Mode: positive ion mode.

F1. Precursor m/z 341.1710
(127.050 5%) <C5H7N2O2+>
(130.065 12%) <C9H8N+>
(132.102 3%)
(151.050 13%) <C7H7N2O2+ (C9H18O4 lost)>
(169.061 23%) <C7H9N2O3+ (C9H16O3 lost)>
(179.045 3%)
(183.149 100%) <C10H19N2O+ (C6H6O5 lost)>
(197.056 11%) <C8H9N2O4+ (C8H16O2 lost)>
(211.108 3%)
(211.144 45%) <C11H19N2O2+ (C5H6O4 lost)>
(215.067 4%) <C8H11N2O5+ (C8H14O lost)>
(245.186 20%)
Call: Best ion formula, uncertain: C16H25N2O6+. Confidence 0.88. RT 3.6 min.

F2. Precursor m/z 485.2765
(132.081 19%) <C9H10N+>
(201.139 100%) <C13H17N2+>
(202.142 7%)
(229.134 59%) <C14H17N2O+>
(230.137 5%)
(241.155 21%) <C12H21N2O3+>
(257.129 69%) <C15H17N2O2+>
(258.132 7%)
(388.223 6%) <C21H30N3O4+ (C5H7NO lost)>
Call: C26H37N4O5+; most likely C26H36N4O5 as [M+H]+. No structure assigned. Confidence 0.95. RT 3.6 min.

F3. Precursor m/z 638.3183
(120.081 31%)
(166.086 22%) <C9H12NO2+>
(199.108 14%) <C9H15N2O3+>
(201.123 14%) <C9H17N2O3+>
(217.134 48%) <C13H17N2O+>
(227.103 89%) <C10H15N2O4+>
(245.129 58%) <C14H17N2O2+>
(265.155 16%) <C14H21N2O3+>
(326.171 61%) <C15H24N3O5+>
(374.171 100%) <C19H24N3O5+>
(445.245 38%) <C23H33N4O5+ (C10H11NO3 lost)>
(473.240 26%) <C24H33N4O6+ (C9H11NO2 lost)>
(491.250 21%) <C24H35N4O7+ (C9H9NO lost)>
(638.318 12%) <precursor>
Call: C33H44N5O8+; most likely C33H43N5O8 as [M+H]+. No structure assigned. Confidence 1.00. RT 3.7 min.
Possible structures for C33H43N5O8 [M+H]+ (probability): CC(C)C(NC(=O)C(CCC(=O)O)NC(=O)C1CCCN1C(=O)C(N)Cc1ccccc1)C(=O)NC(Cc1ccccc1)C(=O)O (in silico): 0.22; none of these: 0.78

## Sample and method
Sample origin: Pseudomonas sp. GV085
Instrument: Q Exactive
Preparation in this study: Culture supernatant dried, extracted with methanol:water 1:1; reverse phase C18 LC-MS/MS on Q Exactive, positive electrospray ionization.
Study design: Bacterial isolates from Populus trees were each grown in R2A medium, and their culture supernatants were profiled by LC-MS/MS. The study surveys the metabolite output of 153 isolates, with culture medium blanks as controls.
Medium: R2A
Extract: methanol-water (1:1)
Material: culture supernatant
Strain: Pseudomonas sp. GV085
Method: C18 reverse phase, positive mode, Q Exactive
Title: Populus trees 153 microbial isolates
Repository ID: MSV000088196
